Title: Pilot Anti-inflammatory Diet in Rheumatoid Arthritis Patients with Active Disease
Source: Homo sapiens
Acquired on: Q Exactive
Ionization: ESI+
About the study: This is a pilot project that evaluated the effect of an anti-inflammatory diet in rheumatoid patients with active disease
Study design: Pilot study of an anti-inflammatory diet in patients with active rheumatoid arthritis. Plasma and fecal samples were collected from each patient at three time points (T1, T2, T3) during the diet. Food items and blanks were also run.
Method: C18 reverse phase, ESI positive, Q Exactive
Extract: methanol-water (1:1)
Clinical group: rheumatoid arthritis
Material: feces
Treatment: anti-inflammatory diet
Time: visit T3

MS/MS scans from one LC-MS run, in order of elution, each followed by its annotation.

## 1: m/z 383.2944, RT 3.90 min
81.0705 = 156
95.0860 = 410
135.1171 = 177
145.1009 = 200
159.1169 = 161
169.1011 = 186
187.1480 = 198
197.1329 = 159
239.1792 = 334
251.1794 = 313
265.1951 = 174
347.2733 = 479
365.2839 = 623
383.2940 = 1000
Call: Ion formula C26H39O2+; adduct and structure open. Class: Steroids and steroid derivatives. Confidence 0.99.
Peaks: 81.0705: C6H9+; 95.0860: C7H11+; 135.1171: C10H15+; 145.1009: C11H13+; 159.1169: C12H15+; 169.1011: C13H13+; 187.1480: C14H19+ loss of C12H20O2; 197.1329: C15H17+ loss of C11H22O2; 239.1792: C18H23+ loss of C8H16O2; 251.1794: C19H23+ loss of C7H16O2; 265.1951: C20H25+ loss of C6H14O2; 347.2733: C26H35+ loss of 2 H2O; 365.2839: C26H37O+ loss of H2O; 383.2940: precursor
Possible structures (probability): CC(=O)CCCC(C)C1CCC2C3=CC=C4CC(O)CC(O)C4(C)C3CCC21C as [M+H-H2O]+ (0.11); CC(C=CC(C)C1CC(O)C2=C3CC(O)C4CC(O)CCC4(C)C3CCC21C)CO as [M+H-2H2O]+ (0.03); not listed (0.86)

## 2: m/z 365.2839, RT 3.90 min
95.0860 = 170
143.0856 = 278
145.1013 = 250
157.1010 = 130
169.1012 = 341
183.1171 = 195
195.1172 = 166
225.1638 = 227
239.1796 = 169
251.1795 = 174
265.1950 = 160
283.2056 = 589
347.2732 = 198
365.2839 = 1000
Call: Ion formula C26H37O+; adduct and structure open. Confidence 0.99. May be an in-source fragment of 1.
Peaks: 95.0860: C7H11+; 143.0856: C11H11+; 145.1013: C11H13+; 157.1010: C12H13+; 169.1012: C13H13+ loss of C13H24O; 183.1171: C14H15+ loss of C12H22O; 195.1172: C15H15+ loss of C11H22O; 225.1638: C17H21+ loss of C9H16O; 239.1796: C18H23+ loss of C8H14O; 251.1795: C19H23+ loss of C7H14O; 265.1950: C20H25+ loss of C6H12O; 283.2056: C20H27O+ loss of C6H10; 347.2732: C26H35+ loss of H2O; 365.2839: precursor

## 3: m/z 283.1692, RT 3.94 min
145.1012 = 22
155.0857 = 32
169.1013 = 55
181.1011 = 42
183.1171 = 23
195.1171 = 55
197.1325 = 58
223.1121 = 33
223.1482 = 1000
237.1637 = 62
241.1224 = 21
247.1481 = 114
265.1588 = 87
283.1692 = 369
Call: Ion formula C19H23O2+; adduct and structure open. Confidence 1.00.
Peaks: 169.1013: C13H13+ loss of C6H10O2; 181.1011: C14H13+ loss of C5H10O2; 195.1171: C15H15+ loss of C4H8O2; 197.1325: C15H17+ loss of C4H6O2; 223.1482: C17H19+ loss of C2H4O2; 237.1637: C18H21+ loss of CH2O2; 247.1481: C19H19+ loss of 2 H2O; 265.1588: C19H21O+ loss of H2O; 283.1692: precursor

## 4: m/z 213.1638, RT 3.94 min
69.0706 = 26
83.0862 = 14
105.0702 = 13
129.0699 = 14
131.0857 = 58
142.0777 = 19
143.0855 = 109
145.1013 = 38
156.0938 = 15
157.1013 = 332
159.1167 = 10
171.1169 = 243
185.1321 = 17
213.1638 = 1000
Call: Ion formula C16H21+; adduct and structure open. May be an in-source fragment. Confidence 1.00.
Peaks: 69.0706: C5H9+ loss of C11H12; 83.0862: C6H11+ loss of C10H10; 129.0699: C10H9+ loss of C6H12; 131.0857: C10H11+ loss of C6H10; 143.0855: C11H11+ loss of C5H10; 145.1013: C11H13+ loss of C5H8; 157.1013: C12H13+ loss of C4H8; 171.1169: C13H15+ loss of C3H6; 185.1321: C14H17+ loss of C2H4; 213.1638: precursor

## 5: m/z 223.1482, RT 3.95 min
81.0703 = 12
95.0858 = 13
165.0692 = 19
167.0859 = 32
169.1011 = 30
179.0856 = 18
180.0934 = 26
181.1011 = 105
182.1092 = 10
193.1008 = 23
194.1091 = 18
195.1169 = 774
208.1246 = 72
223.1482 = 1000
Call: Ion formula C17H19+; adduct and structure open. Confidence 0.99.
Peaks: 167.0859: C13H11+ loss of C4H8; 181.1011: C14H13+ loss of C3H6; 195.1169: C15H15+ loss of C2H4; 223.1482: precursor

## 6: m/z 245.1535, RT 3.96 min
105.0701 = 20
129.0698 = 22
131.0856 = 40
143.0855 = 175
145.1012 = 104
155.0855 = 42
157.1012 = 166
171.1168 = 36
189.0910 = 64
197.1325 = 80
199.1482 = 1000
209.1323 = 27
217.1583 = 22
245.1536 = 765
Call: Ion formula C16H21O2+; adduct and structure open. Confidence 1.00.
Peaks: 143.0855: C11H11+ loss of C5H10O2; 145.1012: C11H13+ loss of C5H8O2; 155.0855: C12H11+ loss of C4H10O2; 157.1012: C12H13+ loss of C4H8O2; 189.0910: C12H13O2+ loss of C4H8; 197.1325: C15H17+ loss of CH4O2; 199.1482: C15H19+ loss of CH2O2; 245.1536: precursor

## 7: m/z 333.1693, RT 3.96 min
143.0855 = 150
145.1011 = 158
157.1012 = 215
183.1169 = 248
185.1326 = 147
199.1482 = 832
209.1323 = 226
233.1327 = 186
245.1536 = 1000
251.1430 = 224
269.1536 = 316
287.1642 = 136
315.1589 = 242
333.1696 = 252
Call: Ion formula C19H25O5+; adduct and structure open. Confidence 0.99.
Peaks: 143.0855: C11H11+ loss of C8H14O5; 145.1011: C11H13+ loss of C8H12O5; 157.1012: C12H13+ loss of C7H12O5; 183.1169: C14H15+ loss of C5H10O5; 185.1326: C14H17+ loss of C5H8O5; 199.1482: C15H19+ loss of C4H6O5; 209.1323: C16H17+ loss of C3H8O5; 233.1327: C18H17+ loss of CH8O5; 245.1536: C16H21O2+ loss of C3H4O3; 251.1430: C18H19O+ loss of CH6O4; 269.1536: C18H21O2+ loss of CH2O2 + H2O; 287.1642: C18H23O3+ loss of CH2O2; 315.1589: C19H23O4+ loss of H2O; 333.1696: precursor

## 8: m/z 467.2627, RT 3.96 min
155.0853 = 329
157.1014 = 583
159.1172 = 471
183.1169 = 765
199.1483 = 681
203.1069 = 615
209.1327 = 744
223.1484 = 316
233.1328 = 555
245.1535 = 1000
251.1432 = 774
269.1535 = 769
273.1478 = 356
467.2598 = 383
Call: C25H39O8+; most likely C25H38O8 as [M+H]+. No structure assigned. Confidence 0.94.
Peaks: 155.0853: C12H11+; 157.1014: C12H13+; 159.1172: C12H15+; 183.1169: C14H15+; 199.1483: C15H19+; 203.1069: C13H15O2+; 209.1327: C16H17+; 223.1484: C17H19+; 233.1328: C18H17+; 245.1535: C16H21O2+; 251.1432: C18H19O+; 467.2598: precursor

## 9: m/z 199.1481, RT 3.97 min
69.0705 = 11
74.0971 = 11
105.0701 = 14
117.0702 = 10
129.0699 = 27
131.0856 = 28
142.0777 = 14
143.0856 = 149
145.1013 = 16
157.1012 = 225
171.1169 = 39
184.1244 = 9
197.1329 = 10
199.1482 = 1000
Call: Ion formula C15H19+; adduct and structure open. Confidence 1.00.
Peaks: 69.0705: C5H9+ loss of C10H10; 105.0701: C8H9+ loss of C7H10; 117.0702: C9H9+ loss of C6H10; 129.0699: C10H9+ loss of C5H10; 131.0856: C10H11+ loss of C5H8; 143.0856: C11H11+ loss of C4H8; 145.1013: C11H13+ loss of C4H6; 157.1012: C12H13+ loss of C3H6; 171.1169: C13H15+ loss of C2H4; 199.1482: precursor

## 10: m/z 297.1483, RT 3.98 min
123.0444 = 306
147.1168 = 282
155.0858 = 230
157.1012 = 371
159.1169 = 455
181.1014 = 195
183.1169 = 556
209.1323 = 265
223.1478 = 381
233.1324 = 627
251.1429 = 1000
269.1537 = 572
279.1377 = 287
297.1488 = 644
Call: Ion formula C19H21O3+; adduct and structure open. Confidence 1.00.
Peaks: 123.0444: C7H7O2+ loss of C12H14O; 147.1168: C11H15+ loss of C8H6O3; 155.0858: C12H11+ loss of C7H10O3; 157.1012: C12H13+ loss of C7H8O3; 159.1169: C12H15+ loss of C7H6O3; 181.1014: C14H13+ loss of C5H8O3; 183.1169: C14H15+ loss of C5H6O3; 209.1323: C16H17+ loss of C3H4O3; 223.1478: C17H19+ loss of C2H2O3; 233.1324: C18H17+ loss of CH2O2 + H2O; 251.1429: C18H19O+ loss of CH2O2; 269.1537: C18H21O2+ loss of CO; 279.1377: C19H19O2+ loss of H2O; 297.1488: precursor

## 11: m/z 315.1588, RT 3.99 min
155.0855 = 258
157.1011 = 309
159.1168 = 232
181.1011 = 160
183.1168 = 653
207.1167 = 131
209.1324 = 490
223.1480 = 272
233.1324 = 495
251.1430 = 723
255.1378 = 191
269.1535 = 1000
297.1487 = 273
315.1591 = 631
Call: Ion formula C19H23O4+; adduct and structure open. Confidence 0.99.
Peaks: 155.0855: C12H11+ loss of C7H12O4; 157.1011: C12H13+ loss of C7H10O4; 159.1168: C12H15+ loss of C7H8O4; 181.1011: C14H13+ loss of C5H10O4; 183.1168: C14H15+ loss of C5H8O4; 207.1167: C16H15+ loss of C3H8O4; 209.1324: C16H17+ loss of C3H6O4; 223.1480: C17H19+ loss of C2H4O4; 233.1324: C18H17+ loss of CH6O4; 251.1430: C18H19O+ loss of CH2O2 + H2O; 255.1378: C17H19O2+ loss of C2H4O2; 269.1535: C18H21O2+ loss of CH2O2; 297.1487: C19H21O3+ loss of H2O; 315.1591: precursor

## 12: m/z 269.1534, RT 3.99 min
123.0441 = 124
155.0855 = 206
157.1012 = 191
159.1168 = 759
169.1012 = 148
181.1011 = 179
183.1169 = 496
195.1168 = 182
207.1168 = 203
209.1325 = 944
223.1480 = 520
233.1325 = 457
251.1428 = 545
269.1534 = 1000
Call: Ion formula C18H21O2+; adduct and structure open. Confidence 0.99. May be an in-source fragment of 7.
Peaks: 123.0441: C7H7O2+ loss of C11H14; 155.0855: C12H11+ loss of C6H10O2; 157.1012: C12H13+ loss of C6H8O2; 159.1168: C12H15+ loss of C6H6O2; 169.1012: C13H13+ loss of C5H8O2; 181.1011: C14H13+ loss of C4H8O2; 183.1169: C14H15+ loss of C4H6O2; 195.1168: C15H15+ loss of C3H6O2; 207.1168: C16H15+ loss of C2H6O2; 209.1325: C16H17+ loss of C2H4O2; 223.1480: C17H19+ loss of CH2O2; 233.1325: C18H17+ loss of 2 H2O; 251.1428: C18H19O+ loss of H2O; 269.1534: precursor

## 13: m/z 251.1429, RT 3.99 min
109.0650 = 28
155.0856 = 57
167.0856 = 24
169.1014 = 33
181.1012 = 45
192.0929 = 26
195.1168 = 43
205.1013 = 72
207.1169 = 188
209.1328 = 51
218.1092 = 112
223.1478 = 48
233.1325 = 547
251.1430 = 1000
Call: Ion formula C18H19O+; adduct and structure open. Confidence 0.96. May be an in-source fragment of 7.
Peaks: 109.0650: C7H9O+ loss of C11H10; 155.0856: C12H11+ loss of C6H8O; 167.0856: C13H11+ loss of C5H8O; 169.1014: C13H13+ loss of C5H6O; 181.1012: C14H13+ loss of C4H6O; 195.1168: C15H15+ loss of C3H4O; 205.1013: C16H13+ loss of C2H6O; 207.1169: C16H15+ loss of C2H4O; 209.1328: C16H17+ loss of C2H2O; 218.1092: C17H14+•; 223.1478: C17H19+ loss of CO; 233.1325: C18H17+ loss of H2O; 251.1430: precursor

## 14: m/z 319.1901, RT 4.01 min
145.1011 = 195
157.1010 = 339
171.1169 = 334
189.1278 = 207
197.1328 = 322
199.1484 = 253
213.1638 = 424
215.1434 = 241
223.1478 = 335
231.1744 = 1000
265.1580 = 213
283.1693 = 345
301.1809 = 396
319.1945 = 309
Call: Ion formula C19H27O4+; adduct and structure open. Confidence 1.00.
Peaks: 145.1011: C11H13+ loss of C8H14O4; 157.1010: C12H13+ loss of C7H14O4; 171.1169: C13H15+ loss of C6H12O4; 189.1278: C13H17O+ loss of C6H10O3; 197.1328: C15H17+ loss of C4H10O4; 199.1484: C15H19+ loss of C4H8O4; 213.1638: C16H21+ loss of C3H6O4; 215.1434: C15H19O+ loss of C4H8O3; 223.1478: C17H19+ loss of C2H8O4; 231.1744: C16H23O+ loss of C3H4O3; 283.1693: C19H23O2+ loss of 2 H2O; 301.1809: C19H25O3+ loss of H2O; 319.1945: precursor

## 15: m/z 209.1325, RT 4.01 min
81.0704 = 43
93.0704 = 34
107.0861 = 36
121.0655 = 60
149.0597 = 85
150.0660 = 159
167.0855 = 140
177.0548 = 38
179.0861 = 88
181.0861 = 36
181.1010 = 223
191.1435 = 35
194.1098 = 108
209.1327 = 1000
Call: Ion formula C16H17+; adduct and structure open. Confidence 0.91.
Peaks: 81.0704: C6H9+ loss of C10H8; 93.0704: C7H9+ loss of C9H8; 107.0861: C8H11+ loss of C8H6; 167.0855: C13H11+ loss of C3H6; 179.0861: C14H11+ loss of C2H6; 181.1010: C14H13+ loss of C2H4; 194.1098: C15H14+•; 209.1327: precursor

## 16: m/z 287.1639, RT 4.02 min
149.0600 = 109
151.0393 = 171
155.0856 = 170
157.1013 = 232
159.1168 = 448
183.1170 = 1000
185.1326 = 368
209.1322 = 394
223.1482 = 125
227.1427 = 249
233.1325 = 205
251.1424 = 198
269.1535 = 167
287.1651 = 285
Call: Ion formula C18H23O3+; adduct and structure open. Confidence 1.00.
Peaks: 149.0600: C9H9O2+ loss of C9H14O; 151.0393: C8H7O3+ loss of C10H16; 155.0856: C12H11+ loss of C6H12O3; 157.1013: C12H13+ loss of C6H10O3; 159.1168: C12H15+ loss of C6H8O3; 183.1170: C14H15+ loss of C4H8O3; 185.1326: C14H17+ loss of C4H6O3; 209.1322: C16H17+ loss of C2H6O3; 223.1482: C17H19+ loss of CH2O2 + H2O; 227.1427: C16H19O+ loss of C2H4O2; 233.1325: C18H17+ loss of 3 H2O; 269.1535: C18H21O2+ loss of H2O; 287.1651: precursor

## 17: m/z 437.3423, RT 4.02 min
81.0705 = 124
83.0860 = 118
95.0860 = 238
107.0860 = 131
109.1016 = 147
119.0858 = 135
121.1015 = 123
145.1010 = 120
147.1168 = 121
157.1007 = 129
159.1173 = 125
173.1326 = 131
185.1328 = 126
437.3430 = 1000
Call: Ion formula C30H45O2+; adduct and structure open. Confidence 1.00.
Peaks: 81.0705: C6H9+; 83.0860: C6H11+; 95.0860: C7H11+; 107.0860: C8H11+; 109.1016: C8H13+; 119.0858: C9H11+; 121.1015: C9H13+; 145.1010: C11H13+; 147.1168: C11H15+; 157.1007: C12H13+; 159.1173: C12H15+; 173.1326: C13H17+; 185.1328: C14H17+; 437.3430: precursor

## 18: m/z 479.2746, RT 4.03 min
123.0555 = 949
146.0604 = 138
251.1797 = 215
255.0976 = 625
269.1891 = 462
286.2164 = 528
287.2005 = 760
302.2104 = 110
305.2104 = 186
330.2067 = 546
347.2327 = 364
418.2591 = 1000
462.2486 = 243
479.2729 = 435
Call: Ion formula C25H39N2O7+; adduct and structure open. Confidence 0.92.
Peaks: 123.0555: C6H7N2O+; 146.0604: C9H8NO+; 251.1797: C19H23+; 255.0976: C11H15N2O5+; 286.2164: C19H28NO+ loss of C6H11NO6; 287.2005: C19H27O2+ loss of C6H12N2O5; 305.2104: C19H29O3+ loss of C6H10N2O4; 330.2067: C20H28NO3+ loss of C5H11NO4; 347.2327: C20H31N2O3+ loss of C5H8O4; 418.2591: C24H36NO5+ loss of CH3NO2; 462.2486: C25H36NO7+ loss of NH3; 479.2729: precursor

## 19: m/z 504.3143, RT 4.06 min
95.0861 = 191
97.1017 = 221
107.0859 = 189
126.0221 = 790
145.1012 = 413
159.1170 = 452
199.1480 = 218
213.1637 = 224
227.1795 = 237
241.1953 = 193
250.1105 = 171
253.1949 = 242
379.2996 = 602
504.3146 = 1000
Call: Ion formula C29H46NO4S+; adduct and structure open. Another ion of the same compound would help confirm this. Confidence 0.93.
Peaks: 95.0861: C7H11+; 97.1017: C7H13+; 107.0859: C8H11+; 126.0221: C2H8NO3S+; 145.1012: C11H13+; 159.1170: C12H15+; 199.1480: C15H19+; 213.1637: C16H21+; 227.1795: C17H23+; 241.1953: C18H25+; 250.1105: C10H20NO4S+; 253.1949: C19H25+; 379.2996: C27H39O+ loss of C2H7NO3S; 504.3146: precursor

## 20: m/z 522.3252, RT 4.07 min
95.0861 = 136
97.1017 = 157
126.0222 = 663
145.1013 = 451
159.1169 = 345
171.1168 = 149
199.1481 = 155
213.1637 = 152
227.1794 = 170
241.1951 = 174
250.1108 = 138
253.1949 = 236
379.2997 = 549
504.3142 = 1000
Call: Level 3: related to the [M+H-2H2O]+ ion of Taurocholic acid, CC(CCC(O)=NCCS(=O)(=O)O)C1CCC2C3C(O)CC4CC(O)CCC4(C)C3CC(O)C12C, with +C3H6 (+42.0470 Da). That gives C29H48NO5S+. The scaffold is a hypothesis.
Peaks: 95.0861: C7H11+; 126.0222: C2H8NO3S+; 145.1013: C11H13+; 159.1169: C12H15+; 171.1168: C13H15+; 199.1481: C15H19+; 213.1637: C16H21+; 227.1794: C17H23+; 241.1951: C18H25+; 250.1108: C10H20NO4S+; 253.1949: C19H25+; 379.2997: C27H39O+ loss of C2H9NO4S; 504.3142: C29H46NO4S+ loss of H2O
